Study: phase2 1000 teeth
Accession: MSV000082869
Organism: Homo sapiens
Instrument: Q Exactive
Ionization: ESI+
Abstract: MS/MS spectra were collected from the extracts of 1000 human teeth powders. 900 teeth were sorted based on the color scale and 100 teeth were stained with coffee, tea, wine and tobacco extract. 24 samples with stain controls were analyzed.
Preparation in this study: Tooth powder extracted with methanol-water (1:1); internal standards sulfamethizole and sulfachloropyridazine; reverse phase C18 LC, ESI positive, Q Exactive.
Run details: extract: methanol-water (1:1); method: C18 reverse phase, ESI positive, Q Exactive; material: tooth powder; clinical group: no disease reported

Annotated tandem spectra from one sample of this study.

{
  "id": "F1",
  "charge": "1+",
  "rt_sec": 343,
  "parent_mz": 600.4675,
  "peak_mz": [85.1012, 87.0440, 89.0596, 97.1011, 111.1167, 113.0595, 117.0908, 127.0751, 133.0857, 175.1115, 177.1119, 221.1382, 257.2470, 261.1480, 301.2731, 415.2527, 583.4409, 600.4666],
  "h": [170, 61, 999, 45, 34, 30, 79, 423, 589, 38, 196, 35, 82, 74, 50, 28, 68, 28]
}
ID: C30H62O10, [M+NH4]+: Polidocanol or an isomer (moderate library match). CCCCCCCCCCCCOCCOCCOCCOCCOCCOCCOCCOCCOCCO Chain, branch and double-bond positions are not determined.
Peak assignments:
  85.1012 C6H13+
  87.0440 C4H7O2+
  89.0596 C4H9O2+
  97.1011 C7H13+
  111.1167 C8H15+
  117.0908 C6H13O2+
  133.0857 C6H13O3+
  177.1119 C8H17O4+
  221.1382 C10H21O5+
  257.2470 C16H33O2+
  301.2731 C18H37O3+
  415.2527 C18H39O10+
  583.4409 C30H63O10+
  600.4666 precursor

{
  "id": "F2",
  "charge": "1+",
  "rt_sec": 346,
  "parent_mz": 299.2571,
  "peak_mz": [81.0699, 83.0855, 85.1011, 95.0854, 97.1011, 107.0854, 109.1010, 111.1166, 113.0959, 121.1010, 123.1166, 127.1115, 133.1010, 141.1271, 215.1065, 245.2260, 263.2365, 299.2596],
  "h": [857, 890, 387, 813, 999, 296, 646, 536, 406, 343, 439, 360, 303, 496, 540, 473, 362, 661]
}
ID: No annotation.

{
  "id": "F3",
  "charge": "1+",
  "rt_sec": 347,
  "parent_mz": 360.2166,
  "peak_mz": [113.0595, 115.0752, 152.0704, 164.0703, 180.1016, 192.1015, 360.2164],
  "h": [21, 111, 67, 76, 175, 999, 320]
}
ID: Ion formula C21H30NO4+; adduct and structure open. (p = 1.00).
Peak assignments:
  115.0752 C6H11O2+
  152.0704 C8H10NO2+
  164.0703 C9H10NO2+
  180.1016 C10H14NO2+
  192.1015 C11H14NO2+
  360.2164 precursor

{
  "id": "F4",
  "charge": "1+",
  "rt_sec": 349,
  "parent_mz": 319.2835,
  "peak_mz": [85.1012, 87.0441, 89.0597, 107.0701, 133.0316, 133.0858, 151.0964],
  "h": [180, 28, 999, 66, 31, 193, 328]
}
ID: Formula C18H38O4, ion [M+H]+. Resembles Triethylene Glycol Monododecyl Ether (CCCCCCCCCCCCOCCOCCOCCO) but not peak for peak; possibly an isomer. Chain, branch and double-bond positions are not determined.
Peak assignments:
  85.1012 C6H13+
  107.0701 C4H11O3+
  151.0964 C6H15O4+

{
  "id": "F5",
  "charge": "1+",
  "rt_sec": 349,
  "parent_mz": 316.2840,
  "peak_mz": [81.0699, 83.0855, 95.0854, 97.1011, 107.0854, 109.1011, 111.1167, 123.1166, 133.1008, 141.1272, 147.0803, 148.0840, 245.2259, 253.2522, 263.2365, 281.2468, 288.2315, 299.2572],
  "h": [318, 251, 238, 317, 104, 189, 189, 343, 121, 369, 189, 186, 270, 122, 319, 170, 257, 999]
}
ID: Ion formula C18H38NO3+; adduct and structure open. (p = 1.00).
Peak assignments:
  81.0699 C6H9+
  83.0855 C6H11+
  95.0854 C7H11+
  97.1011 C7H13+
  107.0854 C8H11+
  109.1011 C8H13+
  111.1167 C8H15+
  123.1166 C9H15+
  133.1008 C10H13+
  141.1272 C9H17O+
  245.2259 C18H29+
  253.2522 C17H33O+
  263.2365 C18H31O+
  281.2468 C18H33O2+
  299.2572 C18H35O3+

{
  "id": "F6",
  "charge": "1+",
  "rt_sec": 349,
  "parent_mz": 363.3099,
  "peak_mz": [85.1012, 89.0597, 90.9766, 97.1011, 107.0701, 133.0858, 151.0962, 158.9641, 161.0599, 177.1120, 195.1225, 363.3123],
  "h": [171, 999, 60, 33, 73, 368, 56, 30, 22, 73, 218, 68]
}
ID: Ion formula C20H43O5+; adduct and structure open. Class: Organooxygen compounds. (p = 1.00).
Peak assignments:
  85.1012 C6H13+
  107.0701 C4H11O3+
  151.0962 C6H15O4+
  195.1225 C8H19O5+
  363.3123 precursor

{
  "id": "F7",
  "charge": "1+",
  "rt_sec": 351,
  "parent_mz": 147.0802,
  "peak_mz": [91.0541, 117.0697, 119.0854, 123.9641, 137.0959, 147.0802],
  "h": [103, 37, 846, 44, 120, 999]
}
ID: Ion formula C10H11O+; adduct and structure open. (p = 1.00).
Peak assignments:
  91.0541 C7H7+
  117.0697 C9H9+
  119.0854 C9H11+
  147.0802 precursor

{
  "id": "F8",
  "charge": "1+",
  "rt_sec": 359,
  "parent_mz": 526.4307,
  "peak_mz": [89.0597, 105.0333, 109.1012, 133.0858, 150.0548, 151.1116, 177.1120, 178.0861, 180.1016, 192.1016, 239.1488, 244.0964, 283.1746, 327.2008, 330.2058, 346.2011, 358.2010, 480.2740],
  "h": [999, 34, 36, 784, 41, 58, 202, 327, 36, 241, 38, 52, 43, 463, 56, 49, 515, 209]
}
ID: Ion formula C27H60NO8+; adduct and structure open. (p = 0.99).
Peak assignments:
  150.0548 C8H8NO2+
  151.1116 C10H15O+
  178.0861 C10H12NO2+
  192.1016 C11H14NO2+
  283.1746 C12H27O7+
  327.2008 C14H31O8+

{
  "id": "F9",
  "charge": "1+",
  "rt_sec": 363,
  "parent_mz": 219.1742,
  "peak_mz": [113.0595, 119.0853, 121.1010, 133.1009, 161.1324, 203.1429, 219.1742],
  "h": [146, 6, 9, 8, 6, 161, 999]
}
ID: Ion formula C15H23O+; adduct and structure open. (p = 0.98).
Peak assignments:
  121.1010 C9H13+
  133.1009 C10H13+
  203.1429 C14H19O+
  219.1742 precursor
Structure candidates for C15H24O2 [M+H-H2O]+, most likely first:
  3,5-Di-tert-butyl-4-hydroxybenzyl alcohol, CC(C)(C)c1cc(CO)cc(C(C)(C)C)c1O 0.30
  none of these 0.70

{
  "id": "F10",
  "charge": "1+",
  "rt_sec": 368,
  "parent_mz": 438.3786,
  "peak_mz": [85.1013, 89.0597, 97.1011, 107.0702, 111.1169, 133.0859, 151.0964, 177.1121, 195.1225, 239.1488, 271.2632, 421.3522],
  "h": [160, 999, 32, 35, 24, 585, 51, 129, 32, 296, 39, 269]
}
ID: Ion C23H52NO6+, likely [M+NH4]+ of C23H48O6; structure open. (p = 0.99).
Peak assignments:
  85.1013 C6H13+
  151.0964 C6H15O4+
  239.1488 C10H23O6+
  421.3522 C23H49O6+
Structure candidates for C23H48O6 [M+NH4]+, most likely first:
  2-[2-[2-[2-(2-tridecoxyethoxy)ethoxy]ethoxy]ethoxy]ethanol, CCCCCCCCCCCCCOCCOCCOCCOCCOCCO 0.30
  none of these 0.70

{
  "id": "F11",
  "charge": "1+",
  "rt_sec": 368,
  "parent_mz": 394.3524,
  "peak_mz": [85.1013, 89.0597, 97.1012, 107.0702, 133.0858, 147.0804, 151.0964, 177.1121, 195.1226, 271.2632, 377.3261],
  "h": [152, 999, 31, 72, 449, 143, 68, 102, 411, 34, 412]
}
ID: Ion C21H48NO5+, likely [M+NH4]+ of C21H44O5; structure open. (p = 0.98).
Peak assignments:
  85.1013 C6H13+
  107.0702 C4H11O3+
  151.0964 C6H15O4+
  195.1226 C8H19O5+
  377.3261 C21H45O5+
Structure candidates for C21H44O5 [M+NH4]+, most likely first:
  2-[2-[2-(2-tridecoxyethoxy)ethoxy]ethoxy]ethanol, CCCCCCCCCCCCCOCCOCCOCCOCCO 0.39
  2-[2-[2-[2-(11-methyldodecoxy)ethoxy]ethoxy]ethoxy]ethanol, CC(C)CCCCCCCCCCOCCOCCOCCOCCO 0.11
  CCCCCCCCCC(C)CCOCCOCCOCCOCCO (in silico) 0.03
  none of these 0.47

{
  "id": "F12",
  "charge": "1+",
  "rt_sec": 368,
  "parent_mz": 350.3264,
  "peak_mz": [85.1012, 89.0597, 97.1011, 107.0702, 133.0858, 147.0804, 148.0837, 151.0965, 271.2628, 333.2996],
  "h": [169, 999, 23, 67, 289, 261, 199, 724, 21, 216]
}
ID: Ion C19H44NO4+, likely [M+NH4]+ of C19H40O4; structure open. (p = 0.90).
Peak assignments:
  85.1012 C6H13+
  107.0702 C4H11O3+
  151.0965 C6H15O4+
  333.2996 C19H41O4+
Structure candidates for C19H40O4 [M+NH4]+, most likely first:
  2-[2-(2-tridecoxyethoxy)ethoxy]ethanol, CCCCCCCCCCCCCOCCOCCOCCO 0.50
  2-[2-(2-tridecan-2-yloxyethoxy)ethoxy]ethanol, CCCCCCCCCCCC(C)OCCOCCOCCO 0.09
  none of these 0.41

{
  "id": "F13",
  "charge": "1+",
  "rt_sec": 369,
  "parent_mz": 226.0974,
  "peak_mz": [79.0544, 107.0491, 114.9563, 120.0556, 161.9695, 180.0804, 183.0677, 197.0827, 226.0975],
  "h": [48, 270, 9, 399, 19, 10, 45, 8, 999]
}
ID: Putatively Drometrizole (C13H11N3O, [M+H]+): Cc1ccc(O)c(-n2nc3ccccc3n2)c1.
Peak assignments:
  79.0544 C6H7+
  107.0491 C7H7O+ (piece *c1cc(C)ccc1O)
  120.0556 C6H6N3+ (piece *n1nc2ccccc2n1)
  183.0677 C12H9NO+•
  226.0975 precursor

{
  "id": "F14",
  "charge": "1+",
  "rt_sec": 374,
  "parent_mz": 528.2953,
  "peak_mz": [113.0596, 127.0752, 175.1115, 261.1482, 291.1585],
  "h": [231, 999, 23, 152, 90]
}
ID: Ion C30H42NO7+, likely [M+NH4]+ of C30H38O7; structure open. Class: Benzene and substituted derivatives. (p = 0.94).
Peak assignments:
  113.0596 C6H9O2+
  127.0752 C7H11O2+
  261.1482 C16H21O3+
  291.1585 C17H23O4+

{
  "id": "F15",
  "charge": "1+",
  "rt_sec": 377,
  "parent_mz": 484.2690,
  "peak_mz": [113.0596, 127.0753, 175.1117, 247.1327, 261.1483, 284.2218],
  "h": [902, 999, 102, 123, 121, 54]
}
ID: Ion formula C28H38NO6+; adduct and structure open. (p = 1.00).
Peak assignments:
  113.0596 C6H9O2+
  127.0753 C7H11O2+
  175.1117 C12H15O+
  247.1327 C15H19O3+
  261.1483 C16H21O3+
  284.2218 C16H30NO3+

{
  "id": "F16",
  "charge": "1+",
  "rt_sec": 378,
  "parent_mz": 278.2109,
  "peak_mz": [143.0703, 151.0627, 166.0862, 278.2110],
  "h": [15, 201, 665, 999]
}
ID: Level 2: 2-Ethylhexyl 4-(dimethylamino)benzoate | C17H27NO2 | [M+H]+ | CCCCC(CC)COC(=O)c1ccc(N(C)C)cc1 Could also be Terbucarb (CNC(=O)Oc1c(C(C)(C)C)cc(C)cc1C(C)(C)C).
Peak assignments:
  151.0627 C8H9NO2+•
  166.0862 C9H12NO2+
  278.2110 precursor

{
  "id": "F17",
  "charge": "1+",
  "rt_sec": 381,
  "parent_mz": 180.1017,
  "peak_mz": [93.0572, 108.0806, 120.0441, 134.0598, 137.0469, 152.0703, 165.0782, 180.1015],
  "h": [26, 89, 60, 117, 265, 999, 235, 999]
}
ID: Ion formula C10H14NO2+; adduct and structure open. (p = 1.00).
Peak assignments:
  108.0806 C7H10N+
  120.0441 C7H6NO+
  134.0598 C8H8NO+
  137.0469 C7H7NO2+•
  152.0703 C8H10NO2+
  165.0782 C9H11NO2+•
  180.1015 precursor

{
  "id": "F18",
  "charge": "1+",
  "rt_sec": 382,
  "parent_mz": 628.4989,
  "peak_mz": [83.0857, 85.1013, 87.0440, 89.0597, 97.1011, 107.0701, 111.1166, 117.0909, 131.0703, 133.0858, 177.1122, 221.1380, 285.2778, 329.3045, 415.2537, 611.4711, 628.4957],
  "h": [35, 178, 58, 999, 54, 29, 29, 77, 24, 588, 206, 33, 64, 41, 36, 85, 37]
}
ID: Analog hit: Polidocanol | CCCCCCCCCCCCOCCOCCOCCOCCOCCOCCOCCOCCOCCO | [M+NH4]+ | delta +28.0313 | +C2H4. 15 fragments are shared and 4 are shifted. Formula C32H66O10, [M+NH4]+. Reads as C2H4 more (chain two carbons longer, or two methyls). The link is tentative.
Peak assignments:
  83.0857 C6H11+
  85.1013 C6H13+
  87.0440 C4H7O2+
  89.0597 C4H9O2+
  97.1011 C7H13+
  107.0701 C4H11O3+
  111.1166 C8H15+
  117.0909 C6H13O2+
  131.0703 C6H11O3+
  133.0858 C6H13O3+
  177.1122 C8H17O4+
  221.1380 C10H21O5+
  285.2778 C18H37O2+
  329.3045 C20H41O3+
  415.2537 C18H39O10+
  611.4711 C32H67O10+
  628.4957 precursor

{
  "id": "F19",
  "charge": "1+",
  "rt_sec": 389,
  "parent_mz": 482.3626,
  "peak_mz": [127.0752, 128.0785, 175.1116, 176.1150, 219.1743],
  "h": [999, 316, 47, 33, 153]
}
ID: Unknown.

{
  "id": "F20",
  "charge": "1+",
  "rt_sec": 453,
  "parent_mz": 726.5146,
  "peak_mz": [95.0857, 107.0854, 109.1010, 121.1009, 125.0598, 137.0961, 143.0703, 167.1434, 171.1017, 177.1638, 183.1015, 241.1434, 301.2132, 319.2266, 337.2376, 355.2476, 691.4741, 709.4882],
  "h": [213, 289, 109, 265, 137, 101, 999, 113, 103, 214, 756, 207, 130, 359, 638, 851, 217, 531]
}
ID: Ion formula C40H72NO10+; adduct and structure open. (p = 0.98).
Peak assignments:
  95.0857 C7H11+
  107.0854 C8H11+
  109.1010 C8H13+
  121.1009 C9H13+
  125.0598 C7H9O2+
  137.0961 C9H13O+
  143.0703 C7H11O3+
  167.1434 C11H19O+
  171.1017 C9H15O3+
  177.1638 C13H21+
  183.1015 C10H15O3+
  241.1434 C13H21O4+
  319.2266 C20H31O3+
  337.2376 C20H33O4+
  355.2476 C20H35O5+
  709.4882 C40H69O10+
